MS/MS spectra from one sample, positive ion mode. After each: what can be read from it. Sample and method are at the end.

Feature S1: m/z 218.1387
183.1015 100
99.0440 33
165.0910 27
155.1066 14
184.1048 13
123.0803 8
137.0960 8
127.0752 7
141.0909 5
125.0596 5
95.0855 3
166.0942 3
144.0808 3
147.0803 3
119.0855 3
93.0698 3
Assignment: Likely formula C10H16O4 ([M+NH4]+, ion C10H20NO4+). Confidence 0.99. It comes off at 84 s.
Peaks:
m/z 99.0440 C5H7O2+
m/z 125.0596 C7H9O2+ (C3H11NO2 lost)
m/z 127.0752 C7H11O2+ (C3H9NO2 lost)
m/z 137.0960 C9H13O+ (CH7NO3 lost)
m/z 141.0909 C8H13O2+ (C2H7NO2 lost)
m/z 155.1066 C9H15O2+ (CH5NO2 lost)
m/z 165.0910 C10H13O2+ (2 H2O + NH3 lost)
m/z 183.1015 C10H15O3+ (H2O + NH3 lost)
Ranked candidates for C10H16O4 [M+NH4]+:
6,9-dioxo-decanoic acid, CC(=O)CCC(=O)CCCCC(=O)O 0.18
other 0.82

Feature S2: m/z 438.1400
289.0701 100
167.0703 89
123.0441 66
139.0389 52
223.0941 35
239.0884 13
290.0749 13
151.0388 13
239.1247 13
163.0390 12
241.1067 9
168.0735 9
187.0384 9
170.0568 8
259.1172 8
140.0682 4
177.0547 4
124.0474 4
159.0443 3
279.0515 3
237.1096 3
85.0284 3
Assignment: Likely formula C20H20O10 ([M+NH4]+, ion C20H24NO10+). Confidence 0.94. It comes off at 85 s.
Peaks:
m/z 123.0441 C7H7O2+
m/z 139.0389 C7H7O3+
m/z 151.0388 C8H7O3+
m/z 163.0390 C9H7O3+
m/z 167.0703 C9H11O3+
m/z 187.0384 C11H7O3+
m/z 241.1067 C12H17O5+
m/z 259.1172 C12H19O6+
m/z 289.0701 C15H13O6+

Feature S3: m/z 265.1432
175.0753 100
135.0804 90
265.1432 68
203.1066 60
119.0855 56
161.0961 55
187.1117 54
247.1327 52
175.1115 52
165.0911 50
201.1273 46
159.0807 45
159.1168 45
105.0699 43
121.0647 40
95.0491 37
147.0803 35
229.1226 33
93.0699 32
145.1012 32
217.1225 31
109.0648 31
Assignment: Composition C15H21O4+; not identified further. Confidence 1.00. It comes off at 85 s.
Peaks:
m/z 93.0699 C7H9+
m/z 95.0491 C6H7O+
m/z 105.0699 C8H9+
m/z 109.0648 C7H9O+
m/z 119.0855 C9H11+
m/z 121.0647 C8H9O+
m/z 135.0804 C9H11O+
m/z 145.1012 C11H13+
m/z 147.0803 C10H11O+
m/z 159.0807 C11H11O+
m/z 159.1168 C12H15+
m/z 161.0961 C11H13O+
m/z 165.0911 C10H13O2+
m/z 175.0753 C11H11O2+ (C4H10O2 lost)
m/z 175.1115 C12H15O+ (C3H6O3 lost)
m/z 187.1117 C13H15O+ (C2H6O3 lost)
m/z 201.1273 C14H17O+ (CH2O2 + H2O lost)
m/z 203.1066 C13H15O2+ (C2H6O2 lost)
m/z 217.1225 C14H17O2+ (CH4O2 lost)
m/z 229.1226 C15H17O2+ (2 H2O lost)
m/z 247.1327 C15H19O3+ (H2O lost)
m/z 265.1432 C15H21O4+ precursor

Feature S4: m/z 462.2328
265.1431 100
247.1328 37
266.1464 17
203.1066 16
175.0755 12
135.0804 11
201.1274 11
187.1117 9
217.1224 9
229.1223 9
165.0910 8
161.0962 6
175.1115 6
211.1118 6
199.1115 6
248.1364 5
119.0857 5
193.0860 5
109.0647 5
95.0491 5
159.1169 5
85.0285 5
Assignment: Likely formula C21H32O10 ([M+NH4]+, ion C21H36NO10+). Likely class: Prenol lipids. Confidence 0.99. It comes off at 85 s.
Peaks:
m/z 85.0285 C4H5O2+
m/z 95.0491 C6H7O+
m/z 109.0647 C7H9O+
m/z 119.0857 C9H11+
m/z 135.0804 C9H11O+
m/z 159.1169 C12H15+
m/z 161.0962 C11H13O+
m/z 165.0910 C10H13O2+
m/z 175.0755 C11H11O2+
m/z 175.1115 C12H15O+
m/z 187.1117 C13H15O+
m/z 193.0860 C11H13O3+
m/z 199.1115 C14H15O+
m/z 201.1274 C14H17O+
m/z 203.1066 C13H15O2+
m/z 211.1118 C15H15O+
m/z 217.1224 C14H17O2+
m/z 229.1223 C15H17O2+
m/z 247.1328 C15H19O3+
m/z 265.1431 C15H21O4+
Ranked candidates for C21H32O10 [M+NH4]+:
dihydrophaseic acid 4-O-glucoside, CC(C=CC1(O)C2(C)COC1(C)CC(OC1OC(CO)C(O)C(O)C1O)C2)=CC(=O)O 0.28
CC1C2(OC3OC(CO)C(O)C(O)C3O)CC34CC(=O)OC3(CC(O)C4C)C1(C)CO2 0.05
other 0.67

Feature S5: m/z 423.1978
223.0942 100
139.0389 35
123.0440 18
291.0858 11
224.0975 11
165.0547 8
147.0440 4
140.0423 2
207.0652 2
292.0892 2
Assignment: Composition C20H32NaO8+; not identified further. Confidence 0.95. It comes off at 86 s.
Peaks:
m/z 123.0440 C7H7O2+
m/z 139.0389 C7H7O3+
m/z 147.0440 C9H7O2+
m/z 165.0547 C9H9O3+
m/z 223.0942 C10H16NaO4+

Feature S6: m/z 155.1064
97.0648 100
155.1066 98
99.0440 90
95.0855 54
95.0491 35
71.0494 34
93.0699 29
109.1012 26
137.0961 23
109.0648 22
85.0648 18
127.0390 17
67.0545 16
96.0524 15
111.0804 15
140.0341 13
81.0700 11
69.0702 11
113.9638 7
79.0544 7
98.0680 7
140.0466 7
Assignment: Composition C9H15O2+; not identified further. Confidence 1.00. It comes off at 86 s.
Peaks:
m/z 67.0545 C5H7+ (C4H8O2 lost)
m/z 69.0702 C5H9+ (C4H6O2 lost)
m/z 71.0494 C4H7O+ (C5H8O lost)
m/z 79.0544 C6H7+ (C3H8O2 lost)
m/z 81.0700 C6H9+ (C3H6O2 lost)
m/z 85.0648 C5H9O+ (C4H6O lost)
m/z 93.0699 C7H9+ (C2H6O2 lost)
m/z 95.0491 C6H7O+ (C3H8O lost)
m/z 95.0855 C7H11+ (C2H4O2 lost)
m/z 97.0648 C6H9O+ (C3H6O lost)
m/z 99.0440 C5H7O2+ (C4H8 lost)
m/z 109.0648 C7H9O+ (C2H6O lost)
m/z 109.1012 C8H13+ (CH2O2 lost)
m/z 111.0804 C7H11O+ (C2H4O lost)
m/z 137.0961 C9H13O+ (H2O lost)
m/z 155.1066 C9H15O2+ precursor

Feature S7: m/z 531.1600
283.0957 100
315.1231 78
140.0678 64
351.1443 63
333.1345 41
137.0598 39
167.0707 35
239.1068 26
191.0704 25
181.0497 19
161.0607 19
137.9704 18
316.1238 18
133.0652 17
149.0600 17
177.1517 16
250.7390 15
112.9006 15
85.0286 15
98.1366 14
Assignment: Not annotated. It comes off at 87 s.

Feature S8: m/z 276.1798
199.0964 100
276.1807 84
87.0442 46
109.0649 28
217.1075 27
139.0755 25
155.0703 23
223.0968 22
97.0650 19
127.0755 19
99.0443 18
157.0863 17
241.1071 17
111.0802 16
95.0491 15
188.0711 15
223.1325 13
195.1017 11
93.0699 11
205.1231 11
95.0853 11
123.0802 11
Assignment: Composition C13H26NO5+; not identified further. Confidence 0.99. It comes off at 87 s.
Peaks:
m/z 87.0442 C4H7O2+
m/z 93.0699 C7H9+
m/z 95.0491 C6H7O+
m/z 95.0853 C7H11+
m/z 97.0650 C6H9O+
m/z 99.0443 C5H7O2+
m/z 109.0649 C7H9O+
m/z 111.0802 C7H11O+
m/z 127.0755 C7H11O2+
m/z 139.0755 C8H11O2+
m/z 157.0863 C8H13O3+
m/z 195.1017 C11H15O3+ (C2H11NO2 lost)
m/z 199.0964 C10H15O4+ (C3H11NO lost)
m/z 205.1231 C13H17O2+ (H9NO3 lost)
m/z 217.1075 C10H17O5+ (C3H9N lost)
m/z 223.1325 C13H19O3+ (2 H2O + NH3 lost)
m/z 276.1807 C13H26NO5+ precursor

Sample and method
Organism or sample type: Homo sapiens
Mass spectrometer: Q Exactive
Time: day 6
Material: oral cavity swab
Method: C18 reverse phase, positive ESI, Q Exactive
Extract: ethanol-water (9:1)
